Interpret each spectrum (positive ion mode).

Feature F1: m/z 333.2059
89.0600	224
95.0856	218 <C7H11+>
105.0700	190 <C8H9+>
107.0856	298 <C8H11+>
109.1013	251 <C8H13+>
119.0857	223 <C9H11+>
121.1014	275 <C9H13+>
133.1015	190 <C10H13+>
145.1014	272 <C11H13+ (loss of C9H16O4)>
157.1014	232 <C12H13+ (loss of C8H16O4)>
159.1172	248 <C12H15+ (loss of C8H14O4)>
171.1167	267 <C13H15+ (loss of C7H14O4)>
185.0963	342 <C13H13O+ (loss of C7H16O3)>
185.1328	216 <C14H17+ (loss of C6H12O4)>
227.1432	210 <C16H19O+ (loss of C4H10O3)>
255.1384	220 <C17H19O2+ (loss of C3H10O2)>
255.1745	207 <C18H23O+ (loss of C2H6O3)>
259.1326	192 <C16H19O3+ (loss of C4H10O)>
269.1890	194
273.1488	287 <C17H21O3+ (loss of C3H8O)>
273.1853	231 <C18H25O2+ (loss of C2H4O2)>
287.2005	410 <C19H27O2+ (loss of CH2O2)>
297.1845	267 <C20H25O2+ (loss of 2 H2O)>
301.1433	218
301.1801	222 <C19H25O3+ (loss of CH4O)>
315.1584	195
315.1955	911 <C20H27O3+ (loss of H2O)>
333.2056	999 <C20H29O4+ (precursor)>
Annotation: Likely formula C20H28O4 ([M+H]+, ion C20H29O4+). It comes off at 9.7 min.

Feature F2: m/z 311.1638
81.0709	30
93.0699	24
95.0856	44 <C7H11+>
107.0855	36
109.0650	27
109.1014	40
119.0857	35
121.1013	32
123.0804	27
133.1013	26
159.1166	24
173.0958	25
173.1324	27
187.1120	26
201.1275	24
209.1343	38
219.1388	27
233.1330	29
237.1277	999 <C17H17O+ (loss of C3H6O2)>
251.1429	64 <C18H19O+ (loss of C2H4O2)>
261.1488	25
265.1579	23
275.2000	29
279.1373	359
293.1531	33
293.2118	31
296.1407	39
311.1629	337 <C20H23O3+ (precursor)>
Annotation: Ion formula C20H23O3+; adduct and structure open. It comes off at 9.7 min.

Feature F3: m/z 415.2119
81.0701	43 <C6H9+>
83.0495	35
91.0545	47 <C7H7+>
93.0700	35
95.0493	48 <C6H7O+>
95.0855	53 <C7H11+>
97.0651	33
105.0701	48 <C8H9+>
107.0857	77 <C8H11+>
109.0652	45 <C7H9O+>
109.1015	49 <C8H13+>
111.0442	46 <C6H7O2+>
119.0858	999 <C9H11+>
121.1016	50 <C9H13+>
123.0807	33
133.1015	50 <C10H13+>
135.0806	90 <C9H11O+>
137.0965	33
145.1013	39
157.1016	43 <C12H13+>
159.1165	36
161.0963	38
169.1008	34
171.1169	37
312.2895	107
397.1996	32
397.2437	52
415.2092	157 <C24H31O6+ (precursor)>
Annotation: Tentative composition C24H31O6+. It comes off at 9.7 min.

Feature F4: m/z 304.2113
81.0701	59 <C6H9+>
83.0493	46 <C5H7O+>
107.0856	46 <C8H11+ (loss of C7H19NO5)>
109.1013	82 <C8H13+ (loss of C7H17NO5)>
111.0442	293 <C6H7O2+ (loss of C9H23NO3)>
111.0805	44 <C7H11O+ (loss of C8H19NO4)>
115.0391	39
121.1013	45 <C9H13+ (loss of C6H17NO5)>
135.1169	83 <C10H15+ (loss of C5H15NO5)>
145.1014	71 <C11H13+ (loss of C4H17NO5)>
147.1170	41 <C11H15+ (loss of C4H15NO5)>
149.1328	38
153.1276	164 <C10H17O+ (loss of C5H13NO4)>
159.1170	41 <C12H15+ (loss of C3H15NO5)>
163.1119	309 <C11H15O+ (loss of C4H15NO4)>
167.1432	164 <C11H19O+ (loss of C4H11NO4)>
173.0962	60 <C12H13O+ (loss of C3H17NO4)>
177.1276	48 <C12H17O+ (loss of C3H13NO4)>
181.1224	392
191.1068	490 <C12H15O2+ (loss of C3H15NO3)>
195.1380	105 <C12H19O2+ (loss of C3H11NO3)>
205.1226	90 <C13H17O2+ (loss of C2H13NO3)>
209.1173	252 <C12H17O3+ (loss of C3H13NO2)>
223.1331	174 <C13H19O3+ (loss of C2H11NO2)>
227.1281	999 <C12H19O4+ (loss of C3H11NO)>
241.1435	662 <C13H21O4+ (loss of C2H9NO)>
255.1591	610 <C14H23O4+ (loss of CH7NO)>
268.2997	76
Annotation: Likely formula C15H26O5 ([M+NH4]+, ion C15H30NO5+). It comes off at 9.7 min.

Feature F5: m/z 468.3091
81.0700	119 <C6H9+>
83.0494	101 <C5H7O+>
86.0967	174 <C5H12N+>
93.0701	187 <C7H9+>
95.0493	144 <C6H7O+>
95.0855	205 <C7H11+>
104.1071	917 <C5H14NO+>
107.0856	211 <C8H11+>
109.0649	134 <C7H9O+>
109.1011	172 <C8H13+>
119.0856	104 <C9H11+>
121.0647	97 <C8H9O+>
121.1012	113 <C9H13+>
123.0806	114 <C8H11O+>
131.0853	100 <C10H11+>
133.1014	162 <C10H13+>
135.0804	124 <C9H11O+>
137.0961	135 <C9H13O+>
145.1014	99 <C11H13+>
147.0810	109 <C10H11O+>
149.0962	125 <C10H13O+>
159.1170	120 <C12H15+>
161.0962	103 <C11H13O+>
165.0912	109 <C10H13O2+>
184.0735	999 <C5H15NO4P+>
401.2334	112
433.2595	129
468.3090	282 <C22H47NO7P+ (precursor)>
Annotation: Level 3: LPC 14:0 | C22H46NO7P | [M+H]+. It comes off at 9.7 min.

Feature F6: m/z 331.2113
81.0702	149 <C6H9+>
83.0494	174 <C5H7O+>
93.0700	150 <C7H9+>
95.0856	173 <C7H11+>
97.0649	168 <C6H9O+>
101.0598	261 <C5H9O2+>
107.0856	176 <C8H11+>
109.1013	144 <C8H13+>
111.0442	999 <C6H7O2+>
115.0755	378 <C6H11O2+>
119.0856	107 <C9H11+>
121.1012	150 <C9H13+>
129.0547	473 <C6H9O3+>
133.1015	101 <C10H13+ (loss of C7H18O6)>
135.1169	280 <C10H15+ (loss of C7H16O6)>
143.0704	381 <C7H11O3+ (loss of C10H20O3)>
147.0653	157 <C6H11O4+ (loss of C11H20O2)>
153.1276	359 <C10H17O+ (loss of C7H14O5)>
157.1012	103 <C12H13+ (loss of C5H18O6)>
161.0810	296 <C7H13O4+ (loss of C10H18O2)>
185.1531	117 <C11H21O2+ (loss of C6H10O4)>
253.1591	116
263.2004	223
267.1746	107
271.1693	173
285.1848	247
299.1642	124
313.1795	274
Annotation: Likely formula C17H30O6 ([M+H]+, ion C17H31O6+). Class: Fatty Acyls. It comes off at 9.7 min.

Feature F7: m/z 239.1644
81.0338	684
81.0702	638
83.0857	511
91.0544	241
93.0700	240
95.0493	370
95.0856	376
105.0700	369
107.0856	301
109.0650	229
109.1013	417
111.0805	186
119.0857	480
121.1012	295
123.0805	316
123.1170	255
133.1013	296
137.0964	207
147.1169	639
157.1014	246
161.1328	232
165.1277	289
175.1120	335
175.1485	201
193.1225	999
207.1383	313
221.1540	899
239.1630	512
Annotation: No confident match or formula. It comes off at 9.8 min.

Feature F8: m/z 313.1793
81.0712	30
83.0868	18
93.0712	18
95.0867	38
107.0856	31 <C8H11+>
109.1012	33 <C8H13+>
119.0857	21 <C9H11+ (loss of C11H14O3)>
121.1013	21 <C9H13+ (loss of C11H12O3)>
133.1012	32 <C10H13+ (loss of C10H12O3)>
135.1167	18
145.1014	17
157.1012	25 <C12H13+ (loss of C8H12O3)>
159.1167	17
207.1175	21 <C16H15+ (loss of C4H10O3)>
211.1123	22 <C15H15O+ (loss of C5H10O2)>
239.1067	43 <C16H15O2+ (loss of C4H10O)>
239.1437	26 <C17H19O+ (loss of C3H6O2)>
249.1643	46 <C19H21+ (loss of CH2O2 + H2O)>
253.1221	30 <C17H17O2+ (loss of C3H8O)>
253.1590	31 <C18H21O+ (loss of C2H4O2)>
255.1379	25 <C17H19O2+ (loss of C3H6O)>
267.1747	34 <C19H23O+ (loss of CH2O2)>
268.2632	64
272.2943	18
277.2159	26
295.1689	524 <C20H23O2+ (loss of H2O)>
295.2224	104
313.1790	999 <C20H25O3+ (precursor)>
Annotation: Ion formula C20H25O3+; adduct and structure open. It comes off at 9.9 min.

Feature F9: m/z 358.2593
81.0701	132 <C6H9+>
95.0493	134 <C6H7O+>
95.0857	143 <C7H11+>
107.0856	85 <C8H11+>
109.0650	193 <C7H9O+>
109.1014	158 <C8H13+>
119.0857	172 <C9H11+>
121.1013	154 <C9H13+>
123.0805	285 <C8H11O+>
123.1170	86 <C9H15+>
125.0963	89 <C8H13O+>
133.1016	82 <C10H13+>
137.0963	235 <C9H13O+>
147.0806	84 <C10H11O+>
165.0913	132 <C10H13O2+ (loss of C9H23NO3)>
201.1122	123 <C10H17O4+ (loss of C9H19NO)>
227.1799	85 <C17H23+ (loss of C2H13NO5)>
245.1171	102
245.1900	102 <C17H25O+ (loss of C2H11NO4)>
263.2005	444 <C17H27O2+ (loss of C2H9NO3)>
273.1847	221 <C18H25O2+ (loss of CH11NO3)>
277.1439	110
291.1952	999 <C18H27O3+ (loss of CH9NO2)>
309.1287	90
309.1693	87
309.2051	612
323.2222	163 <C19H31O4+ (loss of H2O + NH3)>
327.2171	140 <C18H31O5+ (loss of CH5N)>
Annotation: Likely formula C19H32O5 ([M+NH4]+, ion C19H36NO5+). It comes off at 9.9 min.

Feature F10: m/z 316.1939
81.0701	83 <C6H9+>
88.0758	101 <C4H10NO+>
93.0699	62 <C7H9+>
95.0856	126 <C7H11+>
102.0914	73 <C5H12NO+>
106.0864	144 <C4H12NO2+>
107.0856	79 <C8H11+>
109.1013	106 <C8H13+>
111.0805	177 <C7H11O+>
121.1012	76 <C9H13+ (loss of C7H17NO3S)>
123.1170	64 <C9H15+ (loss of C7H15NO3S)>
125.0962	104 <C8H13O+ (loss of C8H17NO2S)>
127.0576	76 <C7H11S+ (loss of C9H19NO3)>
135.1169	143 <C10H15+ (loss of C6H15NO3S)>
169.1047	935 <C10H17S+ (loss of C6H13NO3)>
186.1312	276 <C10H20NS+ (loss of C6H10O3)>
189.1122	67
203.1279	97
203.1796	391 <C15H23+ (loss of CH7NO3S)>
215.1104	999 <C11H19O2S+ (loss of C5H11NO)>
221.1902	174 <C15H25O+ (loss of CH5NO2S)>
232.1367	597 <C11H22NO2S+ (loss of C5H8O)>
249.1849	145 <C16H25O2+ (loss of H5NOS)>
267.1954	163 <C16H27O3+ (loss of H3NS)>
270.1885	145 <C15H28NOS+ (loss of CH2O2)>
281.2107	66
298.3101	74
316.1964	67 <C16H30NO3S+ (precursor)>
Annotation: Likely formula C16H29NO3S ([M+H]+, ion C16H30NO3S+). It comes off at 9.9 min.

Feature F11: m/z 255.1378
81.0702	45 <C6H9+ (loss of C11H10O2)>
91.0544	180 <C7H7+ (loss of C10H12O2)>
93.0701	38 <C7H9+ (loss of C10H10O2)>
95.0493	78 <C6H7O+ (loss of C11H12O)>
95.0856	50 <C7H11+ (loss of C10H8O2)>
105.0336	924 <C7H5O+ (loss of C10H14O)>
107.0857	55 <C8H11+ (loss of C9H8O2)>
109.1015	45 <C8H13+ (loss of C9H6O2)>
115.0543	161 <C9H7+ (loss of C8H12O2)>
121.1014	58 <C9H13+ (loss of C8H6O2)>
131.0856	101 <C10H11+ (loss of C7H8O2)>
135.0805	67 <C9H11O+ (loss of C8H8O)>
149.0963	94 <C10H13O+ (loss of C7H6O)>
159.0807	174 <C11H11O+ (loss of C6H8O)>
163.0757	82 <C10H11O2+ (loss of C7H8)>
167.0857	56 <C13H11+ (loss of C4H8O2)>
171.0805	54 <C12H11O+ (loss of C5H8O)>
179.0858	63 <C14H11+ (loss of C3H8O2)>
181.1013	53 <C14H13+ (loss of C3H6O2)>
194.1092	164 <C15H14+•>
195.1170	39 <C15H15+ (loss of C2H4O2)>
199.0756	123 <C13H11O2+ (loss of C4H8)>
209.1328	387 <C16H17+ (loss of CH2O2)>
222.1043	294 <C16H14O+•>
227.1436	233 <C16H19O+ (loss of CO)>
237.1278	314 <C17H17O+ (loss of H2O)>
237.1848	84
255.1380	999 <C17H19O2+ (precursor)>
Annotation: Ion formula C17H19O2+; adduct and structure open. It comes off at 9.9 min.

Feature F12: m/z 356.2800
79.0545	12
81.0701	60
84.0447	18
93.0703	14
95.0856	69
97.1015	12
98.0602	28
98.0965	33
99.0805	51
107.0858	17 <C8H11+>
109.1011	22
121.1013	25
123.0442	29
123.0806	55 <C8H11O+>
137.0964	15
140.1071	288 <C8H14NO+>
141.0912	56
141.1276	13
158.1178	999 <C8H16NO2+ (loss of C12H22O2)>
159.1019	11
163.1484	12 <C12H19+ (loss of C8H19NO4)>
176.1283	486 <C8H18NO3+ (loss of C12H20O)>
289.1783	13
303.2314	13
307.1897	14
321.2407	38
338.2690	213 <C20H36NO3+ (loss of H2O)>
356.2800	440 <C20H38NO4+ (precursor)>
Annotation: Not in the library, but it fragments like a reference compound (CC(C)CC1NC(=O)CCCCCCCC(C)OC(=O)CC1O) offset by +28.0313 = +C2H4. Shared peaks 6, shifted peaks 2. Likely C20H37NO4, observed as [M+H]+. The link is tentative. It comes off at 9.9 min.

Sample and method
Source given for the study: environmental samples
Mass spectrometer: Q-Exactive
Preparation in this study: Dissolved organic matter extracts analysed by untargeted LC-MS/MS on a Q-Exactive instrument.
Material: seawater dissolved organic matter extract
Method: Q-Exactive LC-MS/MS
Data set: DOM Scripps Pier - 02162016
